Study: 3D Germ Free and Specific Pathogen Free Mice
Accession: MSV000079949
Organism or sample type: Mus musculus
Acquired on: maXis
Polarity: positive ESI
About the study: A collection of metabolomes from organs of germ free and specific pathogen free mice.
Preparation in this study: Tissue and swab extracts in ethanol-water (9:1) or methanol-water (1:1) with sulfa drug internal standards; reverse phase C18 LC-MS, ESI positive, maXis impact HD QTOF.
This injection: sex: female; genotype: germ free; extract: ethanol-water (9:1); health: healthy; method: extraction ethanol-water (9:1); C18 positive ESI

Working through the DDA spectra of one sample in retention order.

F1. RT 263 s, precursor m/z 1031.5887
126.025	8
147.117	10 (C11H15+)
165.060	8
307.141	8
354.170	9 (C21H24NO4+)
355.260	22 (C19H35N2O4+)
363.205	9
395.167	8
414.193	13
462.267	28
463.270	17
480.277	100
481.283	24
482.275	17
484.093	8
493.171	9
496.274	17
498.285	18
499.285	13
516.303	11
522.251	11
560.246	8
639.548	9
841.794	10
858.871	10
918.001	9
933.271	9
964.407	10
Call: Composition C52H91N2O14S2+; not identified further. Class: Steroids and steroid derivatives. Confidence 0.96.

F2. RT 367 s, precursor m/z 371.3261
79.051	5
95.084	10
96.089	5
109.104	13
110.104	5
111.118	5
154.940	5
157.083	5
165.113	5
165.167	5
167.019	5
172.977	6
188.140	5
209.117	6
241.185	4
268.263	100 (C17H34NO+)
269.268	21
313.094	5
324.322	4
325.343	4
333.177	5
Call: Composition C21H43N2O3+; not identified further. Confidence 1.00.

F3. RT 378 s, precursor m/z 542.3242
86.012	8
104.107	21 (C5H14NO+)
107.095	8
124.998	8
133.091	9
139.075	8 (C8H11O2+)
147.112	7
163.107	8
171.103	7
184.074	100
185.002	8
185.078	26
194.933	8
208.055	9
235.890	7
243.134	11 (C9H24O5P+)
299.979	9
329.163	8
331.164	9
385.097	8
402.209	8
406.767	8
423.268	9
441.483	10
484.256	8
524.323	8
540.299	8
542.326	9 (C28H49NO7P+ precursor)
Call: LPC 20:5, C28H48NO7P, [M+H]+; lysophosphatidylcholine by its class-specific fragments.

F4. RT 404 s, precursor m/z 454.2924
69.888	4
85.100	5 (C6H13+)
86.097	4 (C5H12N+)
95.086	11 (C7H11+)
96.085	5
98.057	4
98.988	6
109.102	7 (C8H13+)
123.120	5
135.114	5
145.129	4
153.125	4
155.010	10 (C3H8O5P+)
172.038	4 (C3H11NO5P+)
173.018	6
184.075	7
216.063	6 (C5H15NO6P+)
239.236	4 (C16H31O+)
240.243	5
250.957	5
273.038	5
281.745	4
282.279	20 (C18H36NO+)
283.281	5
313.273	100 (C19H37O3+)
314.276	19
369.194	5
371.167	4
Call: Composition C21H45NO7P+; not identified further. Class: Glycerophospholipids. Confidence 1.00.

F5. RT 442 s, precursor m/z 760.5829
184.072	100
186.081	10
187.000	10 (C3H8O7P+)
242.286	9 (C16H36N+)
246.134	11 (C11H20NO5+)
267.752	8
302.065	9
307.064	8
339.293	9
341.293	8
349.235	8 (C21H33O4+)
385.030	12
391.273	8
393.103	11
393.257	10
394.275	9 (C26H36NO2+)
410.692	9
462.314	10
501.363	11
576.433	11
577.530	10 (C34H74O4P+)
585.148	10
610.232	9
660.254	9
685.452	8
708.389	8
722.462	9
760.582	14 (C42H83NO8P+ precursor)
Call: Lipid: PC 34:1 (C42H82NO8P, [M+H]+).

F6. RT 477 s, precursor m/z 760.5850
77.896	9
108.919	9
146.108	6
184.046	6
184.073	100
185.074	15
193.089	8
196.864	7
242.286	7 (C16H36N+)
323.078	6
333.229	7
355.218	7
357.247	7
357.981	7
359.122	8
360.234	6 (C25H30NO+)
362.732	9
367.282	6
371.036	7
421.323	6
459.195	7
465.212	7
550.227	6
572.793	9
619.615	7
630.412	6
741.247	6
760.586	9 (C42H83NO8P+ precursor)
Call: Level 3: PC 34:1 | C42H82NO8P | [M+H]+.

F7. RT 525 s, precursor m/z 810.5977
52.070	7
105.864	6
107.047	8
124.995	6
147.008	7
155.185	7
156.083	7
159.130	6
171.124	7
184.073	100
184.116	6
185.079	14
247.142	7
291.354	6
315.664	9
340.301	8 (C24H38N+)
345.267	8
433.234	7 (C21H38O7P+)
526.420	6 (C27H61NO6P+)
557.388	7
627.531	18 (C41H71O4+)
628.537	16
749.511	8
756.546	7
794.459	7
798.532	6
808.579	10
810.594	13 (C46H85NO8P+ precursor)
Call: Level 3: PC 38:4 | C46H84NO8P | [M+H]+.

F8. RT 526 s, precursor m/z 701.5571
119.050	5
155.007	6
173.114	7
175.112	5 (C12H15O+)
184.073	100
185.076	14
186.083	9
236.024	6
287.149	5
325.301	6
333.207	6
339.284	9
340.288	5
365.273	5
391.290	7
392.300	6
430.319	7
439.330	7 (C21H48N2O5P+)
484.933	6
559.442	5
575.451	7
612.346	5
616.816	5
641.365	9
683.538	5
685.468	6
696.482	5
699.427	7
Call: SM 34:2;O2, C39H77N2O6P, [M+H]+; sphingomyelin by its class-specific fragments. Sum composition; the individual chains are not resolved.

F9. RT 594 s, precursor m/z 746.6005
56.018	9
87.043	9 (C4H7O2+)
99.082	8
110.989	8
117.094	8
125.003	9
125.136	8
184.074	100
185.078	14
186.075	9
258.272	8
263.238	7 (C18H31O+)
352.265	10 (C24H34NO+)
385.266	9
427.248	8
447.308	8
476.817	8
495.261	12
542.680	9
551.325	9
603.534	11 (C39H71O4+)
604.528	11
605.544	10
606.548	7 (C38H72NO4+)
607.386	18
665.461	8
685.435	9
742.562	8
Call: Level 3: PC O-34:1 | C42H84NO7P | [M+H]+.

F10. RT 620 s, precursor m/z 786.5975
90.980	8
107.967	9
108.992	7
111.077	8
120.970	8
152.089	8
184.074	100
185.078	7
186.079	8
188.903	10
203.134	8
233.186	8
242.094	8 (C11H17NO3P+)
260.866	9
313.060	8
325.011	7
387.152	9
389.219	10
446.908	7
451.007	7
584.985	7
604.511	7
610.528	7
752.509	7
775.563	7
782.577	14
784.201	9
784.569	8
Call: phosphatidylcholine; PC 36:2; C44H84NO8P; [M+H]+.
